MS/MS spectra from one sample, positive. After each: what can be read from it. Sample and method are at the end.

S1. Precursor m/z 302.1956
57.070	2
58.065	4
62.060	8 "C2H8NO+"
67.054	3
72.081	11 "C4H10N+"
81.070	20 "C6H9+"
84.081	12 "C5H10N+"
86.096	22 "C5H12N+"
97.869	3
102.091	100 "C5H12NO+"
107.049	3
122.960	2
123.117	23 "C9H15+"
143.882	3
157.065	8 "C11H9O+"
174.939	3
185.165	9
203.070	26
213.160	3
302.196	69 "C15H28NO5+ precursor"
Best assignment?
Ion formula C15H28NO5+; adduct and structure open. (p = 0.94). Elutes at 188 s.
Candidates for C15H27NO5 [M+H]+, with the chance of each: 0.14 CC1(C)CC(OC(=O)CCC(=O)O)CC(C)(C)N1CCO | 0.86 something else

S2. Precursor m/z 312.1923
69.070	6 "C5H9+"
70.065	7 "C4H8N+"
74.060	6 "C3H8NO+"
83.049	5 "C5H7O+"
83.060	7 "C4H7N2+"
86.096	5 "C5H12N+"
95.060	14 "C5H7N2+"
100.076	6 "C5H10NO+"
107.049	16 "C7H7O+"
110.071	52 "C5H8N3+"
133.076	7 "C8H9N2+"
135.899	6
146.083	6
156.077	8 "C6H10N3O2+"
164.092	18 "C6H14NO4+"
217.086	6
221.165	15 "C13H21N2O+"
234.781	5
266.185	41 "C14H24N3O2+"
312.191	100 "C15H26N3O4+ precursor"
Identity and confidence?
C15H26N3O4+; most likely C15H25N3O4 as [M+H]+. No structure assigned. Likely class: Carboxylic acids and derivatives. (p = 0.85). Elutes at 214 s.

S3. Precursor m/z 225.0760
58.065	4
79.054	13 "C6H7+"
91.054	20 "C7H7+"
93.070	23 "C7H9+"
94.073	9
95.049	6 "C6H7O+"
99.044	4 "C5H7O2+"
103.054	4 "C8H7+"
105.070	5 "C8H9+"
107.085	5 "C8H11+"
109.065	4 "C7H9O+"
119.049	6 "C8H7O+"
119.086	5 "C9H11+"
121.065	7 "C8H9O+"
122.068	5
123.080	6 "C8H11O+"
137.059	5 "C8H9O2+"
137.096	4
147.044	13 "C9H7O2+"
151.075	5 "C9H11O2+"
165.055	9 "C9H9O3+"
166.058	7
175.039	17 "C10H7O3+"
179.070	12 "C10H11O3+"
179.106	6
192.041	9
207.065	100 "C11H11O4+"
225.075	20 "C11H13O5+ precursor"
Best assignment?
C11H13O5+; most likely C11H12O5 as [M+H]+. No structure assigned. (p = 1.00). Elutes at 257 s.
Candidates for C11H12O5 [M+H]+, with the chance of each: 0.20 Sinapic acid, COc1cc(C=CC(=O)O)cc(OC)c1O | 0.12 3-(4-hydroxy-2,5-dimethoxyphenyl)prop-2-enoic acid, COc1cc(C=CC(=O)O)c(OC)cc1O | 0.04 3-(3-hydroxy-4,5-dimethoxyphenyl)prop-2-enoic acid, COc1cc(C=CC(=O)O)cc(O)c1OC | 0.03 Phomotone, COc1c(C)cc(CO)c2c1C(=O)OC2O | 0.61 something else

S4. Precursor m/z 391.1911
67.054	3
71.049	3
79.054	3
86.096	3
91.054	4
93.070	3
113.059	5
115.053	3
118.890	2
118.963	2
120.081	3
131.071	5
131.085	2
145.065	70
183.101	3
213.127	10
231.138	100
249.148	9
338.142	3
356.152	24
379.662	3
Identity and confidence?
Unassigned. Elutes at 256 s.

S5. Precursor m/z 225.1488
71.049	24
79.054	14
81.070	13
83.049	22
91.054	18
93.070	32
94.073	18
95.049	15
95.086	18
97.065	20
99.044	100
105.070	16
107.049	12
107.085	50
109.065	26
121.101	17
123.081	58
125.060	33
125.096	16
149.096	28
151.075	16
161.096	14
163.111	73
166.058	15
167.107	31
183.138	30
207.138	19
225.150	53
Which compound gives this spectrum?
Unknown. Elutes at 242 s.

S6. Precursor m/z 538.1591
69.033	4 "C4H5O+"
70.065	12
72.081	5
81.070	4
84.081	3
85.028	4
86.096	11
86.990	3
89.038	3
97.028	6 "C5H5O2+"
120.081	7
125.005	9 "C6H5OS+"
127.039	5 "C6H7O3+"
135.044	6 "C8H7O2+"
138.091	5
141.000	3
153.000	8 "C7H5O2S+"
162.031	7
163.039	100 "C9H7O3+"
182.975	7
199.006	33 "C8H7O4S+"
200.985	15 "C7H5O5S+"
242.995	83 "C9H7O6S+"
322.251	4
405.050	15 "C15H17O11S+"
411.159	3
Annotation?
C21H32NO13S+; most likely C21H28O13S as [M+NH4]+. No structure assigned. Likely class: Cinnamic acids and derivatives. (p = 0.93). Elutes at 251 s.

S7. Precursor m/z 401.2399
70.065	100 "C4H8N+"
72.081	27 "C4H10N+"
84.081	5 "C5H10N+"
86.096	18 "C5H12N+"
107.049	5 "C7H7O+"
110.071	8 "C5H8N3+"
112.087	4 "C5H10N3+"
123.044	9 "C7H7O2+"
187.108	21 "C8H15N2O3+"
187.143	6 "C9H19N2O2+"
215.139	44 "C10H19N2O3+"
217.118	10 "C9H17N2O4+"
277.951	5
371.965	5
What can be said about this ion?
C18H33N4O6+; most likely C18H32N4O6 as [M+H]+. No structure assigned. (p = 0.97). Elutes at 210 s.
Candidates for C18H32N4O6 [M+H]+, with the chance of each: 0.07 CC(C)C(N)C(=O)NC(CO)C(=O)N1CCCC1C(=O)NC(C(=O)O)C(C)C (in silico) | 0.04 CC(C)C(NC(=O)C1CCCN1C(=O)C(NC(=O)C(N)CO)C(C)C)C(=O)O (in silico) | 0.89 something else

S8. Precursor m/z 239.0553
83.013	11
91.054	6
93.070	3
95.049	3
109.065	3 "C7H9O+"
119.049	5 "C8H7O+"
121.064	5
137.060	3 "C8H9O2+"
149.060	22 "C9H9O2+"
165.055	4 "C9H9O3+"
221.044	100 "C11H9O5+"
239.055	58 "C11H11O6+ precursor"
Annotation?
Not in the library, but it fragments like 1H-2-benzopyran-1-one, 6,8-dihydroxy-3-methyl- (Cc1cc2cc(O)cc(O)c2c(=O)o1) offset by +46.0055 = +CH2O2. Likely C11H10O6, observed as [M+H]+. Treat the relationship as a lead only. Elutes at 228 s.

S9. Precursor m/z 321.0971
55.018	41 "C3H3O+"
70.065	9
79.054	9 "C6H7+"
86.097	20
93.033	10 "C6H5O+"
107.049	15 "C7H7O+"
111.044	12 "C6H7O2+"
118.041	9
123.044	17 "C7H7O2+"
135.044	17 "C8H7O2+"
136.052	18 "C8H8O2+•"
137.023	81 "C7H5O3+"
138.031	9
139.039	25 "C7H7O3+"
147.044	19 "C9H7O2+"
151.039	17 "C8H7O3+"
163.039	10 "C9H7O3+"
164.047	39 "C9H8O3+•"
165.055	100 "C9H9O3+"
167.107	10
181.050	8 "C9H9O4+"
182.057	40 "C9H10O4+•"
217.050	10 "C12H9O4+"
255.064	11 "C15H11O4+"
273.074	21
285.074	8
303.086	33 "C16H15O6+"
321.097	12 "C16H17O7+ precursor"
What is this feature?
Formula only (level 4): C16H16O7, [M+H]+. Elutes at 221 s.

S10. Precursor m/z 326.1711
69.070	4 "C5H9+"
70.065	18 "C4H8N+"
71.086	10 "C5H11+"
81.070	7 "C6H9+"
83.060	8 "C4H7N2+"
84.044	5 "C4H6NO+"
84.081	9 "C5H10N+"
86.096	7 "C5H12N+"
95.060	6 "C5H7N2+"
99.080	4 "C6H11O+"
110.071	26 "C5H8N3+"
115.050	7 "C4H7N2O2+"
116.070	7 "C5H10NO2+"
120.081	7 "C8H10N+"
129.102	5 "C6H13N2O+"
130.086	3 "C6H12NO2+"
155.118	28 "C8H15N2O+"
182.049	3
183.113	25 "C9H15N2O2+"
183.149	3 "C10H19N2O+"
208.096	3
209.091	3 "C10H13N2O3+"
211.106	3
253.154	4 "C13H21N2O3+"
262.155	9 "C14H20N3O2+"
280.165	66 "C14H22N3O3+"
281.147	3
326.171	100 "C15H24N3O5+ precursor"
Identity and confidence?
Best ion formula, uncertain: C15H24N3O5+. Another ion of the same compound would help confirm this. (p = 0.60). Elutes at 223 s.

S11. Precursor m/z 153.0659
55.934	3
65.039	4 "C5H5+"
79.054	5 "C6H7+"
92.049	9 "C6H6N+"
93.033	10 "C6H5O+"
93.070	3
107.085	3
108.044	8 "C6H6NO+"
110.035	3
110.060	6 "C6H8NO+"
111.044	9 "C6H7O2+"
125.060	9
125.069	3
125.095	3
135.080	4
136.039	13 "C7H6NO2+"
153.066	100 "C7H9N2O2+ precursor"
What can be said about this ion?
C7H9N2O2+; most likely C7H8N2O2 as [M+H]+. No structure assigned. (p = 0.97). Elutes at 73 s.

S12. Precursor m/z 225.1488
55.054	7 "C4H7+"
71.049	33 "C4H7O+"
79.054	7 "C6H7+"
81.070	9 "C6H9+"
83.049	12 "C5H7O+"
83.085	8 "C6H11+"
85.028	13 "C4H5O2+"
91.054	8 "C7H7+"
93.070	15 "C7H9+"
95.086	8 "C7H11+"
97.065	7 "C6H9O+"
99.044	100 "C5H7O2+"
105.070	8 "C8H9+"
107.086	45 "C8H11+"
109.065	26 "C7H9O+"
121.101	17 "C9H13+"
123.080	53 "C8H11O+"
123.117	15 "C9H15+"
125.060	8 "C7H9O2+"
125.096	15 "C8H13O+"
147.117	7 "C11H15+"
149.096	26 "C10H13O+"
151.075	7 "C9H11O2+"
163.112	14 "C11H15O+"
165.127	11 "C11H17O+"
167.107	34 "C10H15O2+"
183.138	29 "C11H19O2+"
225.150	31 "C13H21O3+ precursor"
Which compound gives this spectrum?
Ion formula C13H21O3+; adduct and structure open. (p = 1.00). Elutes at 238 s.

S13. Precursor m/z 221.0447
51.024	2 "C4H3+"
53.039	4 "C4H5+"
59.974	2
72.910	3
77.039	5 "C6H5+"
79.054	6
81.070	3
83.013	30 "C4H3O2+"
91.054	17 "C7H7+"
93.070	7
95.049	10
105.045	4
109.064	5
119.049	16 "C8H7O+"
121.065	12 "C8H9O+"
137.060	7 "C8H9O2+"
149.060	43 "C9H9O2+"
165.054	7 "C9H9O3+"
193.050	3 "C10H9O4+"
197.994	3
221.044	100 "C11H9O5+ precursor"
Annotation?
Ion formula C11H9O5+; adduct and structure open. (p = 0.96). Elutes at 228 s.

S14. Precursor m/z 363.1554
70.065	26 "C4H8N+"
72.081	8 "C4H10N+"
81.070	5 "C6H9+"
85.064	5 "C5H9O+"
86.096	7 "C5H12N+"
87.100	4
96.081	8 "C6H10N+"
104.053	5
108.045	5 "C6H6NO+"
120.081	6 "C8H10N+"
122.096	6 "C8H12N+"
123.044	6 "C7H7O2+"
124.075	9 "C7H10NO+"
126.022	5
134.060	16 "C8H8NO+"
136.076	11 "C8H10NO+"
148.076	5 "C9H10NO+"
149.060	7 "C9H9O2+"
152.071	100 "C8H10NO2+"
166.086	42 "C9H12NO2+"
194.081	84 "C10H12NO3+"
263.140	6
275.140	7 "C15H19N2O3+"
303.133	10 "C16H19N2O4+"
317.147	8
335.160	5 "C17H23N2O5+"
345.144	17 "C18H21N2O5+"
363.154	26 "C18H23N2O6+ precursor"
Best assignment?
C18H23N2O6+; most likely C18H22N2O6 as [M+H]+. No structure assigned. (p = 0.80). Elutes at 246 s.

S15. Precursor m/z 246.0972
60.045	100 "C2H6NO+"
67.054	58 "C5H7+"
72.081	94 "C4H10N+"
79.054	7 "C6H7+"
83.060	44
84.044	58 "C4H6NO+"
86.096	40 "C5H12N+"
88.039	40 "C3H6NO2+"
95.049	59 "C6H7O+"
97.065	10 "C6H9O+"
106.050	65 "C3H8NO3+"
118.086	21 "C5H12NO2+"
122.060	27 "C7H8NO+"
123.044	9 "C7H7O2+"
126.055	8 "C6H8NO2+"
129.102	8
157.097	10
164.070	14 "C9H10NO2+"
168.065	33 "C8H10NO3+"
182.081	41 "C9H12NO3+"
182.129	8
183.113	27
210.076	54 "C10H12NO4+"
228.086	15 "C10H14NO5+"
228.134	53
229.118	25
229.141	11
246.095	9 "C10H16NO6+ precursor"
What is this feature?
C10H16NO6+; most likely C10H15NO6 as [M+H]+. No structure assigned. Likely class: Carboxylic acids and derivatives. (p = 0.91). Elutes at 71 s.
Candidates for C10H15NO6 [M+H]+, with the chance of each: 0.14 O=C(O)CCCC=CC(=O)NC(CO)C(=O)O (in silico) | 0.86 something else

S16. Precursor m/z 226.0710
58.066	5 "C3H8N+"
60.044	16 "C2H6NO+"
65.039	11 "C5H5+"
79.054	6 "C6H7+"
86.023	12 "C3H4NO2+"
88.039	27 "C3H6NO2+"
93.033	23 "C6H5O+"
95.049	60 "C6H7O+"
107.049	17 "C7H7O+"
111.044	8 "C6H7O2+"
120.066	7
121.028	100 "C7H5O2+"
134.059	11 "C8H8NO+"
139.039	14 "C7H7O3+"
144.120	7
162.055	27 "C9H8NO2+"
180.065	16 "C9H10NO3+"
208.060	80 "C10H10NO4+"
Identity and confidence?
Ion formula C10H12NO5+; adduct and structure open. Likely class: Carboxylic acids and derivatives. (p = 0.98). Elutes at 103 s.

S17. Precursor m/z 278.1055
56.050	7 "C3H6N+"
60.045	10 "C2H6NO+"
67.054	9 "C5H7+"
69.070	11 "C5H9+"
76.021	13 "C2H6NS+"
79.054	68 "C6H7+"
84.044	34 "C4H6NO+"
85.895	6
88.039	17 "C3H6NO2+"
97.065	100 "C6H9O+"
105.001	8 "C3H5O2S+"
120.162	6
122.027	29 "C3H8NO2S+"
129.038	7 "C6H9OS+"
130.050	58 "C5H8NO3+"
139.829	7
155.052	16 "C8H11OS+"
164.037	14 "C5H10NO3S+"
172.079	8 "C8H14NOS+"
201.058	18 "C9H13O3S+"
218.084	21 "C9H16NO3S+"
219.069	15 "C9H15O4S+"
236.094	8 "C9H18NO4S+"
259.983	7
278.105	10 "C11H20NO5S+ precursor"
What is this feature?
C11H20NO5S+; most likely C11H19NO5S as [M+H]+. No structure assigned. Likely class: Carboxylic acids and derivatives. (p = 0.97). Elutes at 116 s.

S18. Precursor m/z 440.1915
52.008	5
57.940	5
70.065	10
95.049	11 "C6H7O+"
103.054	21 "C8H7+"
105.070	7 "C8H9+"
110.071	9
111.044	6 "C6H7O2+"
116.071	10
119.049	19 "C8H7O+"
120.080	10
123.044	10 "C7H7O2+"
131.049	100 "C9H7O+"
133.064	9 "C9H9O+"
137.060	13 "C8H9O2+"
147.044	11 "C9H7O2+"
153.054	8 "C8H9O3+"
161.060	29 "C10H9O2+"
163.075	79 "C10H11O2+"
179.069	6 "C10H11O3+"
183.065	8 "C9H11O4+"
191.070	14 "C11H11O3+"
192.213	7
193.085	21 "C11H13O3+"
225.074	9
237.757	5
270.715	6
Best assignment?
C21H30NO9+; most likely C21H26O9 as [M+NH4]+. No structure assigned. (p = 0.97). Elutes at 205 s.

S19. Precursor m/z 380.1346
72.081	21
86.096	12
107.049	6 "C7H7O+"
120.081	15
123.044	45 "C7H7O2+"
135.044	6 "C8H7O2+"
137.023	9 "C7H5O3+"
137.060	13 "C8H9O2+"
147.044	19 "C9H7O2+"
153.054	6 "C8H9O3+"
177.055	35 "C10H9O3+"
181.050	5 "C9H9O4+"
186.123	8
189.055	6 "C11H9O3+"
205.049	43 "C11H9O4+"
211.075	16 "C14H11O2+"
221.059	8 "C15H9O2+"
235.073	5
239.069	22 "C15H11O3+"
253.086	7 "C16H13O3+"
257.080	21 "C15H13O4+"
281.081	14 "C17H13O4+"
299.091	72 "C17H15O5+"
309.075	10 "C18H13O5+"
317.103	9
327.086	100 "C18H15O6+"
335.114	11
345.096	55 "C18H17O7+"
What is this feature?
Ion formula C18H22NO8+; adduct and structure open. (p = 0.97). Elutes at 236 s.

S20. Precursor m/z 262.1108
55.054	3
67.054	30 "C5H7+"
69.070	14 "C5H9+"
70.029	5 "C3H4NO+"
70.065	5 "C4H8N+"
79.054	4
81.070	28 "C6H9+"
88.039	3
93.069	3
95.085	7 "C7H11+"
98.060	5 "C5H8NO+"
107.085	5 "C8H11+"
109.101	100 "C8H13+"
121.101	3
123.117	61 "C9H15+"
126.022	20 "C2H8NO3S+"
137.096	5 "C9H13O+"
138.128	4 "C9H16N+"
151.113	5 "C10H15O+"
166.123	4
169.122	12 "C10H17O2+"
178.053	4 "C6H12NO3S+"
182.153	4
184.133	22 "C10H18NO2+"
206.048	19 "C7H12NO4S+"
226.143	4
244.152	10
262.111	24 "C11H20NO4S+ precursor"
What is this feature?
Ion formula C11H20NO4S+; adduct and structure open. (p = 0.99). Elutes at 218 s.

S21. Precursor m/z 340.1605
70.065	3
73.028	6 "C3H5O2+"
79.054	5 "C6H7+"
81.070	68 "C6H9+"
99.080	100 "C6H11O+"
119.034	31 "C4H7O4+"
127.075	23 "C7H11O2+"
217.107	28 "C10H17O5+"
What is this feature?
C13H26NO9+; most likely C13H22O9 as [M+NH4]+. No structure assigned. (p = 0.84). Elutes at 234 s.

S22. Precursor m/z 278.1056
56.050	6 "C3H6N+"
60.045	10 "C2H6NO+"
67.054	13 "C5H7+"
69.070	21 "C5H9+"
76.022	21 "C2H6NS+"
79.054	80 "C6H7+"
84.044	39 "C4H6NO+"
88.039	18 "C3H6NO2+"
97.065	100 "C6H9O+"
101.006	6 "C4H5OS+"
102.055	6 "C4H8NO2+"
122.027	39 "C3H8NO2S+"
129.037	10 "C6H9OS+"
130.050	91 "C5H8NO3+"
147.048	8 "C6H11O2S+"
154.069	7 "C8H12NS+"
155.052	14 "C8H11OS+"
164.037	30 "C5H10NO3S+"
172.079	9 "C8H14NOS+"
190.090	6 "C8H16NO2S+"
201.059	20 "C9H13O3S+"
218.084	24 "C9H16NO3S+"
219.069	19 "C9H15O4S+"
232.100	11 "C10H18NO3S+"
236.095	15 "C9H18NO4S+"
242.085	14 "C11H16NO3S+"
260.094	9 "C11H18NO4S+"
278.105	18 "C11H20NO5S+ precursor"
Best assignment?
C11H20NO5S+; most likely C11H19NO5S as [M+H]+. No structure assigned. Likely class: Carboxylic acids and derivatives. (p = 0.99). Elutes at 156 s.

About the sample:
Source: Mus musculus
Instrument: Q Exactive
Data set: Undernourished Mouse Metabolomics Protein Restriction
Tags: mouse fecal metabolome, undernourished mice
Repository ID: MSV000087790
